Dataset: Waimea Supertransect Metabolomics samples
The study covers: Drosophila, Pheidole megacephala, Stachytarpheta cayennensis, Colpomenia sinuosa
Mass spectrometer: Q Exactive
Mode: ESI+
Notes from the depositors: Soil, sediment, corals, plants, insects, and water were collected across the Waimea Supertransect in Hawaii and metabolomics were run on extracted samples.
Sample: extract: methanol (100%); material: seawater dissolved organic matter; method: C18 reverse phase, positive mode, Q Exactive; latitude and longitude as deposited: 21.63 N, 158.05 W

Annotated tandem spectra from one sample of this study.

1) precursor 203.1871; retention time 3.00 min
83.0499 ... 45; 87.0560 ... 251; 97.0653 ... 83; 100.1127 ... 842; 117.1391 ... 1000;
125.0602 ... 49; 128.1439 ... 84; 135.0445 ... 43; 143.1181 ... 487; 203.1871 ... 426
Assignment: Likely formula C9H22N4O ([M+H]+, ion C9H23N4O+).
Peaks:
  83.0499: C5H7O+ (C4H16N4 lost)
  87.0560: C3H7N2O+ (C6H16N2 lost)
  97.0653: C6H9O+ (C3H14N4 lost)
  100.1127: C6H14N+ (C3H9N3O lost)
  117.1391: C6H17N2+ (C3H6N2O lost)
  128.1439: C8H18N+ (CH5N3O lost)
  143.1181: C7H15N2O+ (C2H8N2 lost)
  203.1871: precursor

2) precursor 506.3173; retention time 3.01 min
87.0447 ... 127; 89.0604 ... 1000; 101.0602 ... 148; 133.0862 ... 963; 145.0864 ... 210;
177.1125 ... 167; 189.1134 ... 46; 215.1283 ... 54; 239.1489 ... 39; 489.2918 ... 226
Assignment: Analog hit: undecaethylene glycol | OCCOCCOCCOCCOCCOCCOCCOCCOCCOCCOCCO | [M+NH4]+ | delta -14.0157 | -CH2. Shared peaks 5, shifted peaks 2. So [M+NH4]+ of C21H44O12. The scaffold is a hypothesis.
Peaks:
  87.0447: C4H7O2+
  89.0604: C4H9O2+
  133.0862: C6H13O3+
  177.1125: C8H17O4+
  489.2918: C21H45O12+ (NH3 lost)

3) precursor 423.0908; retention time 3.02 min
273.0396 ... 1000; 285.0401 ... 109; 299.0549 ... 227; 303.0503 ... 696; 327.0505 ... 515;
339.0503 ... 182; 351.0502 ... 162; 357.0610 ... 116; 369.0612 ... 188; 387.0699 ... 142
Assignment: Level 2: Mangiferin | C19H18O11 | [M+H]+ | O=c1c2cc(O)c(O)cc2oc2cc(O)c(C3OC(CO)C(O)C(O)C3O)c(O)c12 Alternative with the same formula: 2-C-beta-Glucofuranosylmangiferin (O=c1c2cc(O)c(O)cc2oc2cc(O)c(C3OC(C(O)CO)C(O)C3O)c(O)c12).
Peaks:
  273.0396: C14H9O6+ (C5H10O5 lost)
  285.0401: C15H9O6+ (C4H10O5 lost)
  299.0549: C16H11O6+ (C3H8O5 lost)
  303.0503: C15H11O7+ (C4H8O4 lost)
  327.0505: C17H11O7+ (C2H8O4 lost)
  339.0503: C18H11O7+ (CH8O4 lost)
  351.0502: C19H11O7+ (H8O4 lost)
  357.0610: C18H13O8+ (CH6O3 lost)
  369.0612: C19H13O8+ (3 H2O lost)

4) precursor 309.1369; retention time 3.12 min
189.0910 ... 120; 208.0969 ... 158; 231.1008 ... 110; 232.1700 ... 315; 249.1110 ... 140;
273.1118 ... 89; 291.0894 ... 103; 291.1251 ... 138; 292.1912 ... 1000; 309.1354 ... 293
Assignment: Not annotated.

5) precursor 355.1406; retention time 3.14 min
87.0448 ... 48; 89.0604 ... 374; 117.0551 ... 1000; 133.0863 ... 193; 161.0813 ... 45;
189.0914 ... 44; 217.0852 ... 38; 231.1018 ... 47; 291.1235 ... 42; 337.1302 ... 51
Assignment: The ion is C17H23O8+.
Peaks:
  87.0448: C4H7O2+
  89.0604: C4H9O2+
  117.0551: C5H9O3+
  133.0863: C6H13O3+
  161.0813: C7H13O4+ (C10H10O4 lost)
  189.0914: C12H13O2+ (C5H10O6 lost)
  231.1018: C14H15O3+ (C3H8O5 lost)
  291.1235: C16H19O5+ (CH2O2 + H2O lost)
  337.1302: C17H21O7+ (H2O lost)

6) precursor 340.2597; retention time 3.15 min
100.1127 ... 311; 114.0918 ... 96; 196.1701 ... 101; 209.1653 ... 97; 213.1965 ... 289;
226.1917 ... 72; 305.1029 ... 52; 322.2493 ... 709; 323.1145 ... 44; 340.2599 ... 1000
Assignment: Likely formula C18H33N3O3 ([M+H]+, ion C18H34N3O3+).
Structure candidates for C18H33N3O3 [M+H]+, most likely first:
  O=C1CCCCCNC(=O)CCCCC(=O)NCCCCCCN1 (in silico) (0.17)
  O=C1CCCCCNC(=O)CCCCCNC(=O)CCCCCN1 (0.12)
  not listed (0.71)
Peaks:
  100.1127: C6H14N+
  114.0918: C6H12NO+
  196.1701: C12H22NO+ (C6H12N2O2 lost)
  209.1653: C12H21N2O+ (C6H13NO2 lost)
  213.1965: C12H25N2O+ (C6H9NO2 lost)
  226.1917: C12H24N3O+ (C6H10O2 lost)
  322.2493: C18H32N3O2+ (H2O lost)
  340.2599: precursor

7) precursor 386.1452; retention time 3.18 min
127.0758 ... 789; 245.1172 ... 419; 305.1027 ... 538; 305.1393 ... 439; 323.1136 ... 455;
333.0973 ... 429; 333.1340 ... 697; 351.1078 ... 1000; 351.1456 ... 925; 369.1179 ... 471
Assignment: Likely formula C17H20O9 ([M+NH4]+, ion C17H24NO9+).
Peaks:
  127.0758: C7H11O2+
  245.1172: C15H17O3+ (C2H7NO6 lost)
  305.1027: C16H17O6+ (CH7NO3 lost)
  323.1136: C16H19O7+ (CH5NO2 lost)
  333.0973: C17H17O7+ (2 H2O + NH3 lost)
  351.1078: C17H19O8+ (H2O + NH3 lost)
  369.1179: C17H21O9+ (NH3 lost)

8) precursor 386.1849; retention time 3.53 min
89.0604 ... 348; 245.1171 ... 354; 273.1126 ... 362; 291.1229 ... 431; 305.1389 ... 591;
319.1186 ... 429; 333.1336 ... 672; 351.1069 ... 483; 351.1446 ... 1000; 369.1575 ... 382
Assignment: Unassigned.

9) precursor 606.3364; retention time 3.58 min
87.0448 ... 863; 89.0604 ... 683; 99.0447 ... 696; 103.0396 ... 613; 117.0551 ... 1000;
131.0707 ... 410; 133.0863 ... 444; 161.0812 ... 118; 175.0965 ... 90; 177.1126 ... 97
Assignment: Likely formula C25H48O15 ([M+NH4]+, ion C25H52NO15+).
Peaks:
  87.0448: C4H7O2+
  89.0604: C4H9O2+
  99.0447: C5H7O2+
  103.0396: C4H7O3+
  117.0551: C5H9O3+
  131.0707: C6H11O3+
  133.0863: C6H13O3+
  161.0812: C7H13O4+
  175.0965: C8H15O4+
  177.1126: C8H17O4+

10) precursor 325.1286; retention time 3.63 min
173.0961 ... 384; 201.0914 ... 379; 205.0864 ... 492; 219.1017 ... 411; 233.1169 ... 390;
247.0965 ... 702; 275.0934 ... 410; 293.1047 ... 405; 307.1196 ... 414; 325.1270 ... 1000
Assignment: No confident match or formula.

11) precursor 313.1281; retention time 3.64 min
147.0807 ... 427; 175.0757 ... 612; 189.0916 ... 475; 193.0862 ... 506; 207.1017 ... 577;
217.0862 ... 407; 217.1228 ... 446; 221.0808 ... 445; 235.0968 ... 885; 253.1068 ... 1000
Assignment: The ion is C15H21O7+.
Peaks:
  147.0807: C10H11O+ (C5H10O6 lost)
  175.0757: C11H11O2+ (C4H10O5 lost)
  189.0916: C12H13O2+ (C3H8O5 lost)
  193.0862: C11H13O3+ (C4H8O4 lost)
  207.1017: C12H15O3+ (C3H6O4 lost)
  217.0862: C13H13O3+ (C2H8O4 lost)
  217.1228: C14H17O2+ (CH4O5 lost)
  221.0808: C12H13O4+ (C3H8O3 lost)
  235.0968: C13H15O4+ (C2H6O3 lost)
  253.1068: C13H17O5+ (C2H4O2 lost)

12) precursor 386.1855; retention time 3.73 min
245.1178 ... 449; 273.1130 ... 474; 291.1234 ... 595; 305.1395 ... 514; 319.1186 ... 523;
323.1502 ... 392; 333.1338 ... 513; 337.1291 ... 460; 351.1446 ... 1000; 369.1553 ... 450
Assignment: No annotation.

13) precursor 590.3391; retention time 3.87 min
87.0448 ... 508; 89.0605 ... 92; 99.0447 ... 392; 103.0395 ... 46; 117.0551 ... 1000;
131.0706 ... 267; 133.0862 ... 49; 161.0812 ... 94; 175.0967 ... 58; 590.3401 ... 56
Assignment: Likely formula C25H48O14 ([M+NH4]+, ion C25H52NO14+).
Structure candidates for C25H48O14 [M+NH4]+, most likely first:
  COC(=O)CCOCCOCCOCCOCCOCCOCCOCCOCCOCCOCCC(=O)O (0.26)
  CC(=O)OCCOCCOCCOCCOCCOCCOCCOCCOCCOCCOCCC(=O)O (0.05)
  COC(=O)CCOCCOCCOCCOCCOCCOCCOCCOCCOCCOCC(=O)OC (0.03)
  not listed (0.66)
Peaks:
  87.0448: C4H7O2+
  89.0605: C4H9O2+
  99.0447: C5H7O2+
  103.0395: C4H7O3+
  117.0551: C5H9O3+
  131.0706: C6H11O3+
  133.0862: C6H13O3+
  161.0812: C7H13O4+
  175.0967: C8H15O4+
  590.3401: precursor

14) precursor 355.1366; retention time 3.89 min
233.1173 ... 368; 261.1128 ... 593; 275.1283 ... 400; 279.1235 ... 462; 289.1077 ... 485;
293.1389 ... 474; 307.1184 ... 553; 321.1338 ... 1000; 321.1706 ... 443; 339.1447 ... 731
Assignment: Unknown.

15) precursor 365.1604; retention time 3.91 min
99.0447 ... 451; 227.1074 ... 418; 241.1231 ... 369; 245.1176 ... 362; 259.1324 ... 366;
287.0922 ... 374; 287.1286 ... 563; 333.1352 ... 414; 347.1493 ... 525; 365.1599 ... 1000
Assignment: Likely formula C19H24O7 ([M+H]+, ion C19H25O7+).
Peaks:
  99.0447: C5H7O2+
  227.1074: C15H15O2+ (C4H10O5 lost)
  241.1231: C16H17O2+ (C3H8O5 lost)
  245.1176: C15H17O3+ (C4H8O4 lost)
  287.0922: C16H15O5+ (C3H10O2 lost)
  287.1286: C17H19O4+ (C2H6O3 lost)
  333.1352: C18H21O6+ (CH4O lost)
  347.1493: C19H23O6+ (H2O lost)
  365.1599: precursor

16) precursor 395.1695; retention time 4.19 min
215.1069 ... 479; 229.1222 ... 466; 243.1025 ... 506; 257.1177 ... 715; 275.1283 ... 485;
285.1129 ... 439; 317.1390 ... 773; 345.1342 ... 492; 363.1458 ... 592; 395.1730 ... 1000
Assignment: Likely formula C20H26O8 ([M+H]+, ion C20H27O8+).
Peaks:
  215.1069: C14H15O2+ (C6H12O6 lost)
  229.1222: C15H17O2+ (C5H10O6 lost)
  243.1025: C15H15O3+ (C5H12O5 lost)
  257.1177: C16H17O3+ (C4H10O5 lost)
  275.1283: C16H19O4+ (C4H8O4 lost)
  285.1129: C17H17O4+ (C3H10O4 lost)
  317.1390: C18H21O5+ (C2H6O3 lost)
  345.1342: C19H21O6+ (CH6O2 lost)
  363.1458: C19H23O7+ (CH4O lost)
  395.1730: precursor

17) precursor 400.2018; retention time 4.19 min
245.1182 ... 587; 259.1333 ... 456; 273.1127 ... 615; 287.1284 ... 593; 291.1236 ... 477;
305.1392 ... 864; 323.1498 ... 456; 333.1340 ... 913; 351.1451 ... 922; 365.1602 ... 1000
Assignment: No annotation.

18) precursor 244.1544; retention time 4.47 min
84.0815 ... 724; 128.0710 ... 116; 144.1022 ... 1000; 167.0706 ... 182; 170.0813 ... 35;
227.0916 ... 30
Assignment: Putatively Icaridin acid (C12H21NO4, [M+H]+): CCC(C)OC(=O)N1CCCCC1CC(=O)O.
Peaks:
  84.0815: C5H10N+ tetrahydropyridinium (piperidine type)
  128.0710: C6H10NO2+ (C6H12O2 lost)
  144.1022: C7H14NO2+ from *N1CCCCC1CC(=O)O
  170.0813: C8H12NO3+ from *C(=O)N1CCCCC1CC(=O)O

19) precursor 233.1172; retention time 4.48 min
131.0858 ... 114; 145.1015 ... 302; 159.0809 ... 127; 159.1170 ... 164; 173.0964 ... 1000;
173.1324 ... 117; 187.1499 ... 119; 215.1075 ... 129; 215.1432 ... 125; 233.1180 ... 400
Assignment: The ion is C14H17O3+.
Peaks:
  131.0858: C10H11+ (C4H6O3 lost)
  145.1015: C11H13+ (C3H4O3 lost)
  159.0809: C11H11O+ (C3H6O2 lost)
  159.1170: C12H15+ (C2H2O3 lost)
  173.0964: C12H13O+ (C2H4O2 lost)
  215.1075: C14H15O2+ (H2O lost)
  233.1180: precursor

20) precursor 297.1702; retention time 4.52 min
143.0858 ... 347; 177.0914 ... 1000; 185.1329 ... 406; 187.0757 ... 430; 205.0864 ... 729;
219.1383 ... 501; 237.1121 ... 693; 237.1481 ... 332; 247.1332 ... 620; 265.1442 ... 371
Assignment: The ion is C16H25O5+.
Peaks:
  143.0858: C11H11+ (C5H14O5 lost)
  177.0914: C11H13O2+ (C5H12O3 lost)
  185.1329: C14H17+ (C2H8O5 lost)
  219.1383: C14H19O2+ (C2H6O3 lost)
  237.1121: C13H17O4+ (C3H8O lost)
  247.1332: C15H19O3+ (CH6O2 lost)
  265.1442: C15H21O4+ (CH4O lost)

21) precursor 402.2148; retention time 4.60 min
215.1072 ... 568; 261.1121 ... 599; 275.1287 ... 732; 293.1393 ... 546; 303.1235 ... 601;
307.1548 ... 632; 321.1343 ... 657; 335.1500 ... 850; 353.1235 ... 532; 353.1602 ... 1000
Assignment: Likely formula C19H28O8 ([M+NH4]+, ion C19H32NO8+).
Peaks:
  215.1072: C14H15O2+ (C5H17NO6 lost)
  275.1287: C16H19O4+ (C3H13NO4 lost)
  293.1393: C16H21O5+ (C3H11NO3 lost)
  303.1235: C17H19O5+ (C2H13NO3 lost)
  307.1548: C17H23O5+ (C2H9NO3 lost)
  321.1343: C17H21O6+ (C2H11NO2 lost)
  335.1500: C18H23O6+ (CH9NO2 lost)
  353.1602: C18H25O7+ (CH7NO lost)

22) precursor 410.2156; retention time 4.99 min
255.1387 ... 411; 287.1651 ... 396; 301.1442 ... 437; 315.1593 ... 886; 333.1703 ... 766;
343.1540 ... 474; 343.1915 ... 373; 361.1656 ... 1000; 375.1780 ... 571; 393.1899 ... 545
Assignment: The ion is C21H32NO7+.
Peaks:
  287.1651: C18H23O3+ (C3H9NO4 lost)
  301.1442: C18H21O4+ (C3H11NO3 lost)
  315.1593: C19H23O4+ (C2H9NO3 lost)
  333.1703: C19H25O5+ (C2H7NO2 lost)
  343.1540: C20H23O5+ (CH9NO2 lost)
  361.1656: C20H25O6+ (CH7NO lost)

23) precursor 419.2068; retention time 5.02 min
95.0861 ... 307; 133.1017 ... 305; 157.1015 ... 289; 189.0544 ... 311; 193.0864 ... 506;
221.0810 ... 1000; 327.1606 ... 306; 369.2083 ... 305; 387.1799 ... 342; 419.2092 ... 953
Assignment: Tentative composition C23H31O7+.
Peaks:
  95.0861: C7H11+
  133.1017: C10H13+
  157.1015: C12H13+
  189.0544: C11H9O3+
  193.0864: C11H13O3+
  221.0810: C12H13O4+ (C11H18O3 lost)
  327.1606: C20H23O4+ (C3H8O3 lost)
  387.1799: C22H27O6+ (CH4O lost)
  419.2092: precursor

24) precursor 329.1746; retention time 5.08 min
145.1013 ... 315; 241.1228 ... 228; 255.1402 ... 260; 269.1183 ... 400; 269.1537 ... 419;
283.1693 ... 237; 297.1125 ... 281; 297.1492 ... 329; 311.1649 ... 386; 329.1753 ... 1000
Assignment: The ion is C20H25O4+.
Peaks:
  145.1013: C11H13+ (C9H12O4 lost)
  241.1228: C16H17O2+ (C4H8O2 lost)
  255.1402: C17H19O2+ (C3H6O2 lost)
  269.1183: C17H17O3+ (C3H8O lost)
  269.1537: C18H21O2+ (C2H4O2 lost)
  283.1693: C19H23O2+ (CH2O2 lost)
  297.1492: C19H21O3+ (CH4O lost)
  311.1649: C20H23O3+ (H2O lost)
  329.1753: precursor

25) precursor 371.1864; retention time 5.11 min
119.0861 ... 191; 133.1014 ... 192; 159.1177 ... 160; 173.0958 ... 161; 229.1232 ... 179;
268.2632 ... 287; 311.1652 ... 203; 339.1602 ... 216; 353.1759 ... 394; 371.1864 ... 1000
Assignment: The ion is C22H27O5+.
Peaks:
  119.0861: C9H11+
  133.1014: C10H13+
  159.1177: C12H15+
  229.1232: C15H17O2+ (C7H10O3 lost)
  311.1652: C20H23O3+ (C2H4O2 lost)
  339.1602: C21H23O4+ (CH4O lost)
  353.1759: C22H25O4+ (H2O lost)
  371.1864: precursor

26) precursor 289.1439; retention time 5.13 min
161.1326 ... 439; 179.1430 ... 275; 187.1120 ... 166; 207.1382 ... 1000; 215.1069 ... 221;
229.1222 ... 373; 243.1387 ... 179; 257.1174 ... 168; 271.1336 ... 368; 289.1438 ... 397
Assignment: The ion is C17H21O4+.
Peaks:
  161.1326: C12H17+ (C5H4O4 lost)
  187.1120: C13H15O+ (C4H6O3 lost)
  207.1382: C13H19O2+ (C4H2O2 lost)
  215.1069: C14H15O2+ (C3H6O2 lost)
  229.1222: C15H17O2+ (C2H4O2 lost)
  243.1387: C16H19O2+ (CH2O2 lost)
  257.1174: C16H17O3+ (CH4O lost)
  271.1336: C17H19O3+ (H2O lost)
  289.1438: precursor

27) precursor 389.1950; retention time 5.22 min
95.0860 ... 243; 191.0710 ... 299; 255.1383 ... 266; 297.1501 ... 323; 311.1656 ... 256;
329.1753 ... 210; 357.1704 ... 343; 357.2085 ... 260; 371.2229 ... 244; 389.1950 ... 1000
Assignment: The ion is C22H29O6+.
Structure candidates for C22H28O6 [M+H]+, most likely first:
  Quassin, COC1=CC(C)C2CC3OC(=O)CC4C(C)=C(OC)C(=O)C(C2(C)C1=O)C34C (0.28)
  COC1=CC(C)C2CC3OC(=O)C=C4C(C)C5OCOC5C(C43C)C2(C)C1=O (0.03)
  not listed (0.69)
Peaks:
  95.0860: C7H11+
  191.0710: C11H11O3+ (C11H18O3 lost)
  255.1383: C17H19O2+ (C5H10O4 lost)
  297.1501: C19H21O3+ (C3H8O3 lost)
  311.1656: C20H23O3+ (C2H6O3 lost)
  329.1753: C20H25O4+ (C2H4O2 lost)
  357.1704: C21H25O5+ (CH4O lost)
  389.1950: precursor

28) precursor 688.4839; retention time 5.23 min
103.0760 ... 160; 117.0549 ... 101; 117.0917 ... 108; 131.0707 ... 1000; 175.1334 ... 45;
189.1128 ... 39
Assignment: Likely formula C33H66O13 ([M+NH4]+, ion C33H70NO13+).
Structure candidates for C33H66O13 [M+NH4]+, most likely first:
  CC(O)COC(C)COC(C)COC(C)COC(C)COC(C)COC(C)COC(C)COC(C)COC(C)COC(C)C(=O)O (in silico) (0.12)
  CC(O)COC(C)COC(C)COC(C)COC(C)COC(C)COC(C)COC(C)COC(C)COC(C)COCCC(=O)O (0.06)
  not listed (0.82)
Peaks:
  103.0760: C5H11O2+
  117.0549: C5H9O3+
  117.0917: C6H13O2+
  131.0707: C6H11O3+
  175.1334: C9H19O3+

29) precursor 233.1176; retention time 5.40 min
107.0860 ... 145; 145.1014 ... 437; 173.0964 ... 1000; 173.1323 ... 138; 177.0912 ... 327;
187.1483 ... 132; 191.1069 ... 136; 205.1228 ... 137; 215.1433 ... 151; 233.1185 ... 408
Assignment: The ion is C14H17O3+.
Peaks:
  107.0860: C8H11+ (C6H6O3 lost)
  145.1014: C11H13+ (C3H4O3 lost)
  173.0964: C12H13O+ (C2H4O2 lost)
  177.0912: C11H13O2+ (C3H4O lost)
  191.1069: C12H15O2+ (C2H2O lost)
  205.1228: C13H17O2+ (CO lost)
  233.1185: precursor

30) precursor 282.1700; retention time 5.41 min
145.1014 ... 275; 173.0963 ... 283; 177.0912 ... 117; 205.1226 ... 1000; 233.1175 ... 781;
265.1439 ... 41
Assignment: The ion is C15H24NO4+.
Peaks:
  145.1014: C11H13+ (C4H11NO4 lost)
  173.0963: C12H13O+ (C3H11NO3 lost)
  177.0912: C11H13O2+ (C4H11NO2 lost)
  205.1226: C13H17O2+ (C2H7NO2 lost)
  233.1175: C14H17O3+ (CH7NO lost)
  265.1439: C15H21O4+ (NH3 lost)
